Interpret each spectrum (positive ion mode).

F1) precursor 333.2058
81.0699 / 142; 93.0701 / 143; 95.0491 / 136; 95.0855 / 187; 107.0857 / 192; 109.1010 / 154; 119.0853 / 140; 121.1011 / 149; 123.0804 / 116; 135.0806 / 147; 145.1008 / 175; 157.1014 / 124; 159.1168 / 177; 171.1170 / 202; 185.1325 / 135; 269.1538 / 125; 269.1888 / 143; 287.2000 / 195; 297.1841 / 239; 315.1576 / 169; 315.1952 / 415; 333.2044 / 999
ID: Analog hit: 7-hydroxy-10-(hydroxymethyl)-4,8,11,15-tetramethylbicyclo[11.2.0]pentadeca-4,8,14-trien-6-one | CC1=CC(=O)C(O)C(C)=CC(CO)C(C)CC2C=C(C)C2CC1 | [M+H-H2O]+ | delta +31.9898 | +O2. That gives C20H29O4+. The scaffold is a hypothesis. It comes off at 486 s.
Peaks: 333.2044: C20H29O4+ precursor | 315.1952: C20H27O3+ loss of H2O | 297.1841: C20H25O2+ loss of 2 H2O | 287.2000: C19H27O2+ loss of CH2O2 | 269.1538: C18H21O2+ loss of C2H8O2 | 185.1325: C14H17+ | 171.1170: C13H15+ | 157.1014: C12H13+ | 135.0806: C9H11O+ | 119.0853: C9H11+ | 109.1010: C8H13+ | 107.0857: C8H11+ | 95.0855: C7H11+ | 93.0701: C7H9+ | 81.0699: C6H9+

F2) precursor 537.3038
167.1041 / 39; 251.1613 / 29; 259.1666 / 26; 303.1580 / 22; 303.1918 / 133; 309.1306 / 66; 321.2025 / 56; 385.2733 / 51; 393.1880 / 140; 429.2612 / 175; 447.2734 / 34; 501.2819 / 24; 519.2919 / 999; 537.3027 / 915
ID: Ion C27H46NaO9+, likely [M+Na]+ of C27H46O9; structure open. (p = 0.99). It comes off at 488 s.
Peaks: 537.3027: C27H46NaO9+ precursor | 519.2919: C27H44NaO8+ loss of H2O | 429.2612: C24H38NaO5+ | 393.1880: C19H30NaO7+ | 385.2733: C25H37O3+ | 321.2025: C17H30NaO4+ | 309.1306: C14H22NaO6+ | 303.1918: C17H28NaO3+

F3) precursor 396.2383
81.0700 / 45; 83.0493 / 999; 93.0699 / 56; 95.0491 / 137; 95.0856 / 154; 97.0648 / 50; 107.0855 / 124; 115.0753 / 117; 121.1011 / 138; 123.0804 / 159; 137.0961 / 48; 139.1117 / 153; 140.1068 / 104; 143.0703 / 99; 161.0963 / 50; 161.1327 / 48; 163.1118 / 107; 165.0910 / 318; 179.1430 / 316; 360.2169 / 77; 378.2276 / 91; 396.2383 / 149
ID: Ion formula C21H34NO6+; adduct and structure open. (p = 1.00). It comes off at 489 s.
Peaks: 396.2383: C21H34NO6+ precursor | 378.2276: C21H32NO5+ loss of H2O | 360.2169: C21H30NO4+ loss of 2 H2O | 179.1430: C12H19O+ | 165.0910: C10H13O2+ | 163.1118: C11H15O+ | 161.1327: C12H17+ | 161.0963: C11H13O+ | 143.0703: C7H11O3+ | 140.1068: C8H14NO+ | 139.1117: C9H15O+ | 137.0961: C9H13O+ | 123.0804: C8H11O+ | 115.0753: C6H11O2+ | 107.0855: C8H11+ | 97.0648: C6H9O+ | 95.0856: C7H11+ | 95.0491: C6H7O+ | 93.0699: C7H9+ | 83.0493: C5H7O+ | 81.0700: C6H9+

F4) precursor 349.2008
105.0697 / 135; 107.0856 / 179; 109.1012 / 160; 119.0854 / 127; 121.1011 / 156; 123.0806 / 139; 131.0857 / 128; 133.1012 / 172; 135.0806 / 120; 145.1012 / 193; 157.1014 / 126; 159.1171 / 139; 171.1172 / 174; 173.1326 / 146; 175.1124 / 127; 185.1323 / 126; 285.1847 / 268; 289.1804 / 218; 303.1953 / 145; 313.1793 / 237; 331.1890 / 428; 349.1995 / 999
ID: Ion C20H29O5+, likely [M+H]+ of C20H28O5; structure open. (p = 0.90). It comes off at 489 s.
Peaks: 349.1995: C20H29O5+ precursor | 331.1890: C20H27O4+ loss of H2O | 313.1793: C20H25O3+ loss of 2 H2O | 303.1953: C19H27O3+ loss of CH2O2 | 289.1804: C18H25O3+ loss of C2H4O2 | 285.1847: C19H25O2+ loss of CH2O2 + H2O | 185.1323: C14H17+ | 175.1124: C12H15O+ | 173.1326: C13H17+ | 171.1172: C13H15+ | 157.1014: C12H13+ | 135.0806: C9H11O+ | 131.0857: C10H11+ | 123.0806: C8H11O+ | 119.0854: C9H11+ | 109.1012: C8H13+ | 107.0856: C8H11+ | 105.0697: C8H9+

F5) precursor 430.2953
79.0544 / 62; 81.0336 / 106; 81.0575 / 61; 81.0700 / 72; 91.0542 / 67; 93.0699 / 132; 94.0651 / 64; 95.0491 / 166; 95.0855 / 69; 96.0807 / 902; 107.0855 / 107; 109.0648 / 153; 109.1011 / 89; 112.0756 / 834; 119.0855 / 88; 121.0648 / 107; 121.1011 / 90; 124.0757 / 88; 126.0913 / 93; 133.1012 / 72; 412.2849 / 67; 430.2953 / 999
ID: Ion formula C26H40NO4+; adduct and structure open. (p = 1.00). It comes off at 490 s.
Peaks: 430.2953: C26H40NO4+ precursor | 412.2849: C26H38NO3+ loss of H2O | 126.0913: C7H12NO+ | 124.0757: C7H10NO+ | 121.0648: C8H9O+ | 119.0855: C9H11+ | 112.0756: C6H10NO+ | 109.1011: C8H13+ | 109.0648: C7H9O+ | 107.0855: C8H11+ | 96.0807: C6H10N+ | 95.0855: C7H11+ | 95.0491: C6H7O+ | 94.0651: C6H8N+ | 93.0699: C7H9+ | 91.0542: C7H7+ | 81.0700: C6H9+ | 81.0336: C5H5O+ | 79.0544: C6H7+

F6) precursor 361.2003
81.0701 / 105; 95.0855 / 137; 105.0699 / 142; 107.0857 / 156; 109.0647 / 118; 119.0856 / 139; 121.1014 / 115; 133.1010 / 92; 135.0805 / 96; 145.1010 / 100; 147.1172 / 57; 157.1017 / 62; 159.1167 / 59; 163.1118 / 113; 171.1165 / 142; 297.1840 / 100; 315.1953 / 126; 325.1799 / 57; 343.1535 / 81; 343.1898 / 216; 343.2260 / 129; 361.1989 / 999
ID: Ion formula C21H29O5+; adduct and structure open. (p = 1.00). It comes off at 492 s.
Peaks: 361.1989: C21H29O5+ precursor | 343.1898: C21H27O4+ loss of H2O | 325.1799: C21H25O3+ loss of 2 H2O | 315.1953: C20H27O3+ loss of CH2O2 | 297.1840: C20H25O2+ loss of CH2O2 + H2O | 171.1165: C13H15+ | 163.1118: C11H15O+ | 157.1017: C12H13+ | 147.1172: C11H15+ | 135.0805: C9H11O+ | 119.0856: C9H11+ | 109.0647: C7H9O+ | 107.0857: C8H11+ | 105.0699: C8H9+ | 95.0855: C7H11+ | 81.0701: C6H9+

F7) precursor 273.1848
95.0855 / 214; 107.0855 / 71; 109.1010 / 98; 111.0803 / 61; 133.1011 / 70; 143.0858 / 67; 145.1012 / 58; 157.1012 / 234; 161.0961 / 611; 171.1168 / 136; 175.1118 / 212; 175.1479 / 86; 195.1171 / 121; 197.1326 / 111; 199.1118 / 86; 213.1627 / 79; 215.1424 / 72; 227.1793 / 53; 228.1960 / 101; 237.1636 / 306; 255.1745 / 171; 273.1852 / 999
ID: Ion formula C18H25O2+; adduct and structure open. (p = 1.00). It comes off at 493 s.
Peaks: 273.1852: C18H25O2+ precursor | 255.1745: C18H23O+ loss of H2O | 237.1636: C18H21+ loss of 2 H2O | 227.1793: C17H23+ loss of CH2O2 | 215.1424: C15H19O+ loss of C3H6O | 199.1118: C14H15O+ loss of C4H10O | 197.1326: C15H17+ loss of C3H8O2 | 195.1171: C15H15+ loss of C3H10O2 | 175.1479: C13H19+ loss of C5H6O2 | 175.1118: C12H15O+ loss of C6H10O | 171.1168: C13H15+ | 161.0961: C11H13O+ | 157.1012: C12H13+ | 143.0858: C11H11+ | 111.0803: C7H11O+ | 109.1010: C8H13+ | 107.0855: C8H11+ | 95.0855: C7H11+

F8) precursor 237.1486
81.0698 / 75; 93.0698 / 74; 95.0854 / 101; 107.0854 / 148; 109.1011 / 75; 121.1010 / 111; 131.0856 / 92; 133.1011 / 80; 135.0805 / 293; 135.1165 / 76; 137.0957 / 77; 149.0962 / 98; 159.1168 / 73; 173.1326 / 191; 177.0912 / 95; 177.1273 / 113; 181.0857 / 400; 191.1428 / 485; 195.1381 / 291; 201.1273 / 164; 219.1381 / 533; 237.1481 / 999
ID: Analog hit: Terrecyclic Acid | C=C1C(=O)CC2C3CCC(C(=O)O)C12CC3(C)C | [M+H]+ | delta -12.0000 | -C. That gives C14H20O3 ([M+H]+). The link is tentative. It comes off at 493 s.
Peaks: 237.1481: C14H21O3+ precursor | 219.1381: C14H19O2+ loss of H2O | 201.1273: C14H17O+ loss of 2 H2O | 195.1381: C12H19O2+ loss of C2H2O | 191.1428: C13H19O+ loss of CH2O2 | 181.0857: C10H13O3+ loss of C4H8 | 177.1273: C12H17O+ loss of C2H4O2 | 177.0912: C11H13O2+ loss of C3H8O | 173.1326: C13H17+ loss of CH2O2 + H2O | 149.0962: C10H13O+ loss of C4H8O2 | 135.1165: C10H15+ | 135.0805: C9H11O+ | 131.0856: C10H11+ | 109.1011: C8H13+ | 107.0854: C8H11+ | 95.0854: C7H11+ | 93.0698: C7H9+ | 81.0698: C6H9+

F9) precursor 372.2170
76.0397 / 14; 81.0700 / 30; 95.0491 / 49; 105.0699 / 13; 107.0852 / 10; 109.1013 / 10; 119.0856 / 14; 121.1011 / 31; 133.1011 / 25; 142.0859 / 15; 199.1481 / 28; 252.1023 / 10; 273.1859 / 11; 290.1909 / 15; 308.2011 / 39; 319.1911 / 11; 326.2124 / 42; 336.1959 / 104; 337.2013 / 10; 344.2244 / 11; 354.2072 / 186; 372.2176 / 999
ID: Ion formula C22H30NO4+; adduct and structure open. (p = 1.00). It comes off at 494 s.
Peaks: 372.2176: C22H30NO4+ precursor | 354.2072: C22H28NO3+ loss of H2O | 336.1959: C22H26NO2+ loss of 2 H2O | 326.2124: C21H28NO2+ loss of CH2O2 | 319.1911: C19H27O4+ loss of C3H3N | 308.2011: C21H26NO+ loss of CH2O2 + H2O | 290.1909: C21H24N+ loss of CH6O4 | 273.1859: C18H25O2+ loss of C4H5NO2 | 199.1481: C15H19+ | 142.0859: C7H12NO2+ | 119.0856: C9H11+ | 109.1013: C8H13+ | 107.0852: C8H11+ | 105.0699: C8H9+ | 95.0491: C6H7O+ | 81.0700: C6H9+ | 76.0397: C2H6NO2+

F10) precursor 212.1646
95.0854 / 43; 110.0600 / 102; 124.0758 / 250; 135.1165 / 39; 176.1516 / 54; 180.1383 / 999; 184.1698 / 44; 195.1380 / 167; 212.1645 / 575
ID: Ion formula C12H22NO2+; adduct and structure open. (p = 1.00). It comes off at 495 s.
Peaks: 212.1645: C12H22NO2+ precursor | 195.1380: C12H19O2+ loss of NH3 | 184.1698: C11H22NO+ loss of CO | 180.1383: C11H18NO+ loss of CH4O | 124.0758: C7H10NO+ loss of C5H12O | 110.0600: C6H8NO+ | 95.0854: C7H11+

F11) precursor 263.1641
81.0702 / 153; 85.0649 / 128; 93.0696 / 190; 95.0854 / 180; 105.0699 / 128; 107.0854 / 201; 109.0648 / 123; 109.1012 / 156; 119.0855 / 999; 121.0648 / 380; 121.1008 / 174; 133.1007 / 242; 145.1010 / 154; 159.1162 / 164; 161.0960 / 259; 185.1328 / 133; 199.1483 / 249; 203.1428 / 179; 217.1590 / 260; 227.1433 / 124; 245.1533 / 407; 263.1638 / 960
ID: Ion formula C16H23O3+; adduct and structure open. (p = 1.00). It comes off at 496 s.
Structure candidates for C16H24O4 [M+H-H2O]+, most likely first: CC1CCCC=CC2CC(O)CC2C(O)C=CC(=O)O1 (0.27) | not listed (0.73)
Peaks: 263.1638: C16H23O3+ precursor | 245.1533: C16H21O2+ loss of H2O | 227.1433: C16H19O+ loss of 2 H2O | 217.1590: C15H21O+ loss of CH2O2 | 203.1428: C14H19O+ loss of C2H4O2 | 199.1483: C15H19+ loss of CH2O2 + H2O | 185.1328: C14H17+ loss of C2H6O3 | 161.0960: C11H13O+ | 121.0648: C8H9O+ | 119.0855: C9H11+ | 109.1012: C8H13+ | 109.0648: C7H9O+ | 107.0854: C8H11+ | 105.0699: C8H9+ | 95.0854: C7H11+ | 93.0696: C7H9+ | 85.0649: C5H9O+ | 81.0702: C6H9+

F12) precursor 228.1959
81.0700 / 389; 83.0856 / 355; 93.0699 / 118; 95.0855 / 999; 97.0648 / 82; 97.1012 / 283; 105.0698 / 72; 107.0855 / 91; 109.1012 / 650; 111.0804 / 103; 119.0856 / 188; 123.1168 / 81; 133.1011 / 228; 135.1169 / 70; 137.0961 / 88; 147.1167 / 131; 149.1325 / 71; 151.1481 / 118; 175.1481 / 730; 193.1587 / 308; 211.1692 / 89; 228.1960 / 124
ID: Ion formula C13H26NO2+; adduct and structure open. (p = 1.00). It comes off at 497 s.
Peaks: 228.1960: C13H26NO2+ precursor | 211.1692: C13H23O2+ loss of NH3 | 193.1587: C13H21O+ loss of H2O + NH3 | 175.1481: C13H19+ loss of 2 H2O + NH3 | 151.1481: C11H19+ loss of C2H7NO2 | 149.1325: C11H17+ loss of C2H9NO2 | 147.1167: C11H15+ loss of C2H11NO2 | 135.1169: C10H15+ loss of C3H11NO2 | 123.1168: C9H15+ | 119.0856: C9H11+ | 111.0804: C7H11O+ | 109.1012: C8H13+ | 107.0855: C8H11+ | 105.0698: C8H9+ | 97.1012: C7H13+ | 97.0648: C6H9O+ | 95.0855: C7H11+ | 93.0699: C7H9+ | 83.0856: C6H11+ | 81.0700: C6H9+

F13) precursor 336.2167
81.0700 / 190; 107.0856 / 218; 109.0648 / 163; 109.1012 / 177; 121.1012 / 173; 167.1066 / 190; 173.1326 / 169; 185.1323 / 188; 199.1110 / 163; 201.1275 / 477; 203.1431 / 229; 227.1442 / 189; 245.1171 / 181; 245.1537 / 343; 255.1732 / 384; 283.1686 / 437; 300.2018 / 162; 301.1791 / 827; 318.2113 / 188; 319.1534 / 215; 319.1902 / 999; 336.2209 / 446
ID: Ion C19H30NO4+, likely [M+NH4]+ of C19H26O4; structure open. (p = 0.97). It comes off at 502 s.
Peaks: 336.2209: C19H30NO4+ precursor | 319.1902: C19H27O4+ loss of NH3 | 301.1791: C19H25O3+ loss of H2O + NH3 | 283.1686: C19H23O2+ loss of 2 H2O + NH3 | 245.1537: C16H21O2+ loss of C3H9NO2 | 203.1431: C14H19O+ | 201.1275: C14H17O+ | 185.1323: C14H17+ | 173.1326: C13H17+ | 167.1066: C10H15O2+ | 109.1012: C8H13+ | 109.0648: C7H9O+ | 107.0856: C8H11+ | 81.0700: C6H9+

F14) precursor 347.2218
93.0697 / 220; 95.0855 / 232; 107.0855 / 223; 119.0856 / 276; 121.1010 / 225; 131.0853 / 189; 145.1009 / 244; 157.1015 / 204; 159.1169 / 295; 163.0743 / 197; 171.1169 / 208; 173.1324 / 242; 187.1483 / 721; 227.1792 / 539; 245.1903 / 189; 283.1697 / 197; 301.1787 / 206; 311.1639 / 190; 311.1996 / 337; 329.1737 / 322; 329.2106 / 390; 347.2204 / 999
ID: Ion formula C21H31O4+; adduct and structure open. (p = 0.99). It comes off at 503 s.
Peaks: 347.2204: C21H31O4+ precursor | 329.2106: C21H29O3+ loss of H2O | 311.1996: C21H27O2+ loss of 2 H2O | 301.1787: C19H25O3+ loss of C2H6O | 283.1697: C19H23O2+ loss of C2H8O2 | 245.1903: C17H25O+ | 227.1792: C17H23+ | 187.1483: C14H19+ | 173.1324: C13H17+ | 171.1169: C13H15+ | 157.1015: C12H13+ | 131.0853: C10H11+ | 119.0856: C9H11+ | 107.0855: C8H11+ | 95.0855: C7H11+ | 93.0697: C7H9+

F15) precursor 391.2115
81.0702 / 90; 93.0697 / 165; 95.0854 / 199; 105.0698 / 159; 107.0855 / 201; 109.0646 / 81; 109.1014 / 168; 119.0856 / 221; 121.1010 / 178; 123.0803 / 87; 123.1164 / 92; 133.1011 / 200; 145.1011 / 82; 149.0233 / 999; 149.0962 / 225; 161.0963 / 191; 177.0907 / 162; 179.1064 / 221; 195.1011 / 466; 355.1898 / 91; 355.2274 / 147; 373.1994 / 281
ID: Unassigned. It comes off at 504 s.

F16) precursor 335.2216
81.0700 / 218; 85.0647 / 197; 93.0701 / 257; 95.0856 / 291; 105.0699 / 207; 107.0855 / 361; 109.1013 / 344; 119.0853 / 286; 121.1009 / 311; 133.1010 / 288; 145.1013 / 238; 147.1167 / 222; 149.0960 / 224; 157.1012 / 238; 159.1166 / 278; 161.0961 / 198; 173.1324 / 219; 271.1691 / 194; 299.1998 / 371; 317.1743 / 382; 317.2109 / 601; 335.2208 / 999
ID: Ion formula C20H31O4+; adduct and structure open. (p = 1.00). It comes off at 504 s.
Peaks: 335.2208: C20H31O4+ precursor | 317.2109: C20H29O3+ loss of H2O | 299.1998: C20H27O2+ loss of 2 H2O | 271.1691: C18H23O2+ loss of C2H8O2 | 173.1324: C13H17+ | 161.0961: C11H13O+ | 157.1012: C12H13+ | 149.0960: C10H13O+ | 147.1167: C11H15+ | 119.0853: C9H11+ | 109.1013: C8H13+ | 107.0855: C8H11+ | 105.0699: C8H9+ | 95.0856: C7H11+ | 93.0701: C7H9+ | 85.0647: C5H9O+ | 81.0700: C6H9+

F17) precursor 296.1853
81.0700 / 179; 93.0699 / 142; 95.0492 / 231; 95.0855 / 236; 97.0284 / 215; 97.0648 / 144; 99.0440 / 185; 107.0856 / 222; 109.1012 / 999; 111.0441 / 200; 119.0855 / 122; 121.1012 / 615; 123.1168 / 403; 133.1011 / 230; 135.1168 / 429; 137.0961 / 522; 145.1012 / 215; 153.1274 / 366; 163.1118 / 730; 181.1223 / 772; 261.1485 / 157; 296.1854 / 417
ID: Ion formula C16H26NO4+; adduct and structure open. (p = 0.94). It comes off at 505 s.
Peaks: 296.1854: C16H26NO4+ precursor | 261.1485: C16H21O3+ loss of H2O + NH3 | 181.1223: C11H17O2+ | 163.1118: C11H15O+ | 153.1274: C10H17O+ | 137.0961: C9H13O+ | 135.1168: C10H15+ | 123.1168: C9H15+ | 119.0855: C9H11+ | 111.0441: C6H7O2+ | 109.1012: C8H13+ | 107.0856: C8H11+ | 99.0440: C5H7O2+ | 97.0648: C6H9O+ | 97.0284: C5H5O2+ | 95.0855: C7H11+ | 95.0492: C6H7O+ | 93.0699: C7H9+ | 81.0700: C6H9+

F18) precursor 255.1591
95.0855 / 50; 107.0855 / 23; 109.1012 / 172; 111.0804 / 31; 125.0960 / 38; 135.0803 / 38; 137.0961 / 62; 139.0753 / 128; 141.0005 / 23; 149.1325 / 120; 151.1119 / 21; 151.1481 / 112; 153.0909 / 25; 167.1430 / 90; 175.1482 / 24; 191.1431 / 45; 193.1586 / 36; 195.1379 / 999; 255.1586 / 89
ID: Ion formula C14H23O4+; adduct and structure open. (p = 0.99). It comes off at 507 s.
Peaks: 255.1586: C14H23O4+ precursor | 195.1379: C12H19O2+ loss of C2H4O2 | 191.1431: C13H19O+ loss of CH2O2 + H2O | 167.1430: C11H19O+ loss of C3H4O3 | 151.1481: C11H19+ | 149.1325: C11H17+ | 139.0753: C8H11O2+ | 137.0961: C9H13O+ | 109.1012: C8H13+ | 95.0855: C7H11+

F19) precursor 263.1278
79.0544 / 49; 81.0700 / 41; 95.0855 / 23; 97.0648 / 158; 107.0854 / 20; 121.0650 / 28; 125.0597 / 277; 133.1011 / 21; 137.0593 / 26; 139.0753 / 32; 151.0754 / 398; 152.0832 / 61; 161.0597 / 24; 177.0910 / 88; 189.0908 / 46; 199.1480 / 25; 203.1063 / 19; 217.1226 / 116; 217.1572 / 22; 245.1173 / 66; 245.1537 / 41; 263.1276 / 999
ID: Ion formula C15H19O4+; adduct and structure open. (p = 1.00). It comes off at 508 s.
Peaks: 263.1276: C15H19O4+ precursor | 245.1173: C15H17O3+ loss of H2O | 217.1226: C14H17O2+ loss of CH2O2 | 203.1063: C13H15O2+ loss of C2H4O2 | 189.0908: C12H13O2+ loss of C3H6O2 | 177.0910: C11H13O2+ loss of C4H6O2 | 161.0597: C10H9O2+ | 152.0832: C9H12O2+• | 151.0754: C9H11O2+ | 139.0753: C8H11O2+ | 137.0593: C8H9O2+ | 125.0597: C7H9O2+ | 121.0650: C8H9O+ | 107.0854: C8H11+ | 97.0648: C6H9O+ | 95.0855: C7H11+ | 81.0700: C6H9+ | 79.0544: C6H7+

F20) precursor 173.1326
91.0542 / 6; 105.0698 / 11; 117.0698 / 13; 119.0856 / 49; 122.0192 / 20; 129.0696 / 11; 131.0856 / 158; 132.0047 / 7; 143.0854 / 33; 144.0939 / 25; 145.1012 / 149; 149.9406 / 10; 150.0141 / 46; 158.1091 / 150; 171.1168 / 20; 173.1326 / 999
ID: Ion formula C13H17+; adduct and structure open. (p = 1.00). It comes off at 508 s.
Peaks: 173.1326: C13H17+ precursor | 158.1091: C12H14+• | 144.0939: C11H12+• | 143.0854: C11H11+ loss of C2H6 | 131.0856: C10H11+ loss of C3H6 | 129.0696: C10H9+ loss of C3H8 | 119.0856: C9H11+ loss of C4H6 | 117.0698: C9H9+ loss of C4H8 | 105.0698: C8H9+ loss of C5H8

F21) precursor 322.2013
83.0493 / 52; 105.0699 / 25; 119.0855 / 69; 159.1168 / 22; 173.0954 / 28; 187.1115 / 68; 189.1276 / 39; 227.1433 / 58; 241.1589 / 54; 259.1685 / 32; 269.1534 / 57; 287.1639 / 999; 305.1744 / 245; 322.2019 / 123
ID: Level 3: related to the [M+NH4]+ ion of Psilostachyin B, C=C1C(=O)OC2C1CCC(C)=C1CCC(=O)OC12C, with +C3H6 (+42.0470 Da). So [M+NH4]+ of C18H24O4. Treat the relationship as a lead only. It comes off at 510 s.
Peaks: 322.2019: C18H28NO4+ precursor | 305.1744: C18H25O4+ loss of NH3 | 287.1639: C18H23O3+ loss of H2O + NH3 | 269.1534: C18H21O2+ loss of 2 H2O + NH3 | 259.1685: C17H23O2+ loss of CH5NO2 | 241.1589: C17H21O+ loss of CH7NO3 | 227.1433: C16H19O+ loss of C2H9NO3 | 189.1276: C13H17O+ | 187.1115: C13H15O+ | 119.0855: C9H11+ | 105.0699: C8H9+

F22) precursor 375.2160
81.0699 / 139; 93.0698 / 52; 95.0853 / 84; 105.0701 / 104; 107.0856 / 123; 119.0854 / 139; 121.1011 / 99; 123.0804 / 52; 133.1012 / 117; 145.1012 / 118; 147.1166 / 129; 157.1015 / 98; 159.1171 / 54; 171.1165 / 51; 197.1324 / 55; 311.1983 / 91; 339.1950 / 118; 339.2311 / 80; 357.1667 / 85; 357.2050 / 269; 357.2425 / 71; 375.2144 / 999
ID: Ion formula C22H31O5+; adduct and structure open. (p = 0.96). It comes off at 512 s.
Peaks: 375.2144: C22H31O5+ precursor | 357.2050: C22H29O4+ loss of H2O | 339.1950: C22H27O3+ loss of 2 H2O | 197.1324: C15H17+ | 171.1165: C13H15+ | 157.1015: C12H13+ | 147.1166: C11H15+ | 123.0804: C8H11O+ | 119.0854: C9H11+ | 107.0856: C8H11+ | 105.0701: C8H9+ | 95.0853: C7H11+ | 93.0698: C7H9+ | 81.0699: C6H9+

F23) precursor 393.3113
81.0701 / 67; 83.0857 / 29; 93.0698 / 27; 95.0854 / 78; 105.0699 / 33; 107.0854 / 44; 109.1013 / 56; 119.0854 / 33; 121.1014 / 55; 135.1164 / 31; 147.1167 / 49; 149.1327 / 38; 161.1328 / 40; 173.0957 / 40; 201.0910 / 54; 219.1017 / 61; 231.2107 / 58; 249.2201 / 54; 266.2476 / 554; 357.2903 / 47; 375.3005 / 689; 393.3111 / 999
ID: Ion formula C23H41N2O3+; adduct and structure open. (p = 0.97). It comes off at 513 s.
Peaks: 393.3111: C23H41N2O3+ precursor | 375.3005: C23H39N2O2+ loss of H2O | 357.2903: C23H37N2O+ loss of 2 H2O | 266.2476: C17H32NO+ | 231.2107: C17H27+ | 201.0910: C13H13O2+ | 173.0957: C12H13O+ | 161.1328: C12H17+ | 149.1327: C11H17+ | 147.1167: C11H15+ | 135.1164: C10H15+ | 119.0854: C9H11+ | 109.1013: C8H13+ | 107.0854: C8H11+ | 105.0699: C8H9+ | 95.0854: C7H11+ | 83.0857: C6H11+ | 81.0701: C6H9+

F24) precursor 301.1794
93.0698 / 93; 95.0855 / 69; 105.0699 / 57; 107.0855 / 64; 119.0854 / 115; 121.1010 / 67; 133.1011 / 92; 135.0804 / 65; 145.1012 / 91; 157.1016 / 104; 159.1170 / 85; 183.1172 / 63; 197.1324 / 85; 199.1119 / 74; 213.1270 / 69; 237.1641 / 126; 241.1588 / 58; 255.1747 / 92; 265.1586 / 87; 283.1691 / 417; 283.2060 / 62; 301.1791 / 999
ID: Ion formula C19H25O3+; adduct and structure open. (p = 1.00). It comes off at 514 s.
Peaks: 301.1791: C19H25O3+ precursor | 283.1691: C19H23O2+ loss of H2O | 265.1586: C19H21O+ loss of 2 H2O | 255.1747: C18H23O+ loss of CH2O2 | 241.1588: C17H21O+ loss of C2H4O2 | 237.1641: C18H21+ loss of CH2O2 + H2O | 213.1270: C15H17O+ loss of C4H8O2 | 199.1119: C14H15O+ | 197.1324: C15H17+ | 183.1172: C14H15+ | 157.1016: C12H13+ | 135.0804: C9H11O+ | 119.0854: C9H11+ | 107.0855: C8H11+ | 105.0699: C8H9+ | 95.0855: C7H11+ | 93.0698: C7H9+

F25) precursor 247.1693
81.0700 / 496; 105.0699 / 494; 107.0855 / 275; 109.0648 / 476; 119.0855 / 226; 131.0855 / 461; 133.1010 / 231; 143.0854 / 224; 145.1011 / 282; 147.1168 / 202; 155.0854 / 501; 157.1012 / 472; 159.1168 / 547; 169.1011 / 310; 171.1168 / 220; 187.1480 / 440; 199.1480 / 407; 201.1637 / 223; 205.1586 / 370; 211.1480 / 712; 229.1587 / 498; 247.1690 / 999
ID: Ion formula C16H23O2+; adduct and structure open. (p = 0.99). It comes off at 516 s.
Peaks: 247.1690: C16H23O2+ precursor | 229.1587: C16H21O+ loss of H2O | 211.1480: C16H19+ loss of 2 H2O | 205.1586: C14H21O+ loss of C2H2O | 201.1637: C15H21+ loss of CH2O2 | 199.1480: C15H19+ loss of CH4O2 | 187.1480: C14H19+ loss of C2H4O2 | 171.1168: C13H15+ loss of C3H8O2 | 169.1011: C13H13+ loss of C3H10O2 | 157.1012: C12H13+ loss of C4H10O2 | 147.1168: C11H15+ | 143.0854: C11H11+ | 131.0855: C10H11+ | 119.0855: C9H11+ | 109.0648: C7H9O+ | 107.0855: C8H11+ | 105.0699: C8H9+ | 81.0700: C6H9+

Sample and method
Source given for the study: environmental samples
Instrument: Q Exactive
Preparation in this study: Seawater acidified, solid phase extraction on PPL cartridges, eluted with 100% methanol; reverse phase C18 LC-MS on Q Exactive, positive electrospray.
Extract: solid phase extraction (PPL), methanol
Method: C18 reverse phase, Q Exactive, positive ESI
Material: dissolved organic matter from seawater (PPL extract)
Data set: Lab ETNP 2017 and 2018
Tags: DOM, marine metabolomes
Accession: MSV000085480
